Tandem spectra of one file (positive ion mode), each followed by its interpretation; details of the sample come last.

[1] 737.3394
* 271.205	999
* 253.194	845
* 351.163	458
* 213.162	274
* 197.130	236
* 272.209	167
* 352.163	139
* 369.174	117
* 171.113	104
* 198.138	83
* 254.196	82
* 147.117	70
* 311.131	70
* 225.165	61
The ion is C38H57O10S2+. Class: Steroids and steroid derivatives. (p = 0.96). Retention time: 259 s.
Annotated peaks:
147.117 C11H15+
213.162 C16H21+
253.194 C19H25+
271.205 C19H27O+
311.131 C16H23O4S+

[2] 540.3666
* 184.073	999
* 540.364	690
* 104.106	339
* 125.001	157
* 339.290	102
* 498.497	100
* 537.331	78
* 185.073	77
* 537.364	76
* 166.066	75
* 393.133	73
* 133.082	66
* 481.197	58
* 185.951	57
The ion is C26H55NO8P+. Class: Glycerophospholipids. (p = 0.93). Retention time: 357 s.
Annotated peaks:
104.106 C5H14NO+
184.073 C5H15NO4P+
339.290 C24H37N+•
540.364 precursor

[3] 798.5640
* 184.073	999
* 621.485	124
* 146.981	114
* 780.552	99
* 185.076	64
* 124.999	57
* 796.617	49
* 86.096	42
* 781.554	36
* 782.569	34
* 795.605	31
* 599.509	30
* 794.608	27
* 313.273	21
Lipid PC 36:4;O (C44H80NO9P, [M+H]+); chains and positions are not fixed. (p = 0.92). Retention time: 616 s.
Annotated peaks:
86.096 C5H12N+
124.999 C2H6O4P+
184.073 C5H15NO4P+
780.552 C44H79NO8P+ (H2O lost)

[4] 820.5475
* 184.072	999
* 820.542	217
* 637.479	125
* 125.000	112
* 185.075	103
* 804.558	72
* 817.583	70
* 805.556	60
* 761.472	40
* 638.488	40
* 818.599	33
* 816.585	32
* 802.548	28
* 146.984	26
The ion is C44H80NNaO9P+. Class: Glycerophospholipids. Another ion of the same compound would help confirm this. (p = 0.92). Retention time: 635 s.
Annotated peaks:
761.472 C41H71NaO9P+ (C3H9N lost)
820.542 precursor

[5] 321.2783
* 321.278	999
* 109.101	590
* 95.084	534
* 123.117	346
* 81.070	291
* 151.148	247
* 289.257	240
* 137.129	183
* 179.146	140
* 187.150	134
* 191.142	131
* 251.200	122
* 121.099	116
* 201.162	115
The ion is C21H37O2+. (p = 1.00). Retention time: 684 s.
Annotated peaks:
81.070 C6H9+
95.084 C7H11+
109.101 C8H13+
123.117 C9H15+
151.148 C11H19+
191.142 C13H19O+
251.200 C16H27O2+ (C5H10 lost)
321.278 precursor

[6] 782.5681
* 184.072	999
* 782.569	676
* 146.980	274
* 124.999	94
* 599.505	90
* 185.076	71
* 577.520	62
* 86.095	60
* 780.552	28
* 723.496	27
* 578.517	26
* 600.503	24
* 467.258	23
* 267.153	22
[M+Na]+ of C42H82NO8P. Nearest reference: PC 34:1; the fit is partial. Only the total of carbons and double bonds is known. Class: phosphatidylcholine. Retention time: 541 s.
Annotated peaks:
86.095 C5H12N+
146.980 C2H5NaO4P+
782.569 precursor

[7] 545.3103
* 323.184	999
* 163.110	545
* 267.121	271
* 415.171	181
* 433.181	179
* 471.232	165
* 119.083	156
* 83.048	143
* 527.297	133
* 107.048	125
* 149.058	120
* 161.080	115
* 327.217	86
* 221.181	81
The ion is C31H45O8+. (p = 0.95). Retention time: 592 s.
Possible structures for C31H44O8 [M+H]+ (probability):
CC(C)(C)c1cc(CCC(=O)OCC(CO)(CO)COC(=O)CCc2ccc(O)c(C(C)(C)C)c2)ccc1O: 0.22
CC1=CCC2CC(CC3(CCC(C)C(C)O3)O2)OC(=O)C2C=C(C)C(O)C3OC(O)C(=CC=CC(C)C1)C23O: 0.09
CC1=CCC2CC(CC3(CCC(C)C(C)O3)O2)OC(=O)C2C=C(C)C(O)C(O)C2(O)C(C=O)=CC=CC(C)C1: 0.08
something else: 0.61
Annotated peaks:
107.048 C7H7O+
149.058 C9H9O2+
161.080 C7H13O4+
163.110 C11H15O+
267.121 C14H19O5+
323.184 C18H27O5+
415.171 C23H27O7+
527.297 C31H43O7+ (H2O lost)

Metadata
Organism or sample type: Homo sapiens
Mass spectrometer: maXis 4G
Study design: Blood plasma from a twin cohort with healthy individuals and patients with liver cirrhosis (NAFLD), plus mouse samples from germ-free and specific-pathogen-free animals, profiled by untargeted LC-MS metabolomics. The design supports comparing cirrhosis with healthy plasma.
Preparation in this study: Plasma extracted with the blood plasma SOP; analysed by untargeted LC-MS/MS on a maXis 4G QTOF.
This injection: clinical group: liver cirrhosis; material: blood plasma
Data set: Nobel twin study blood plasma
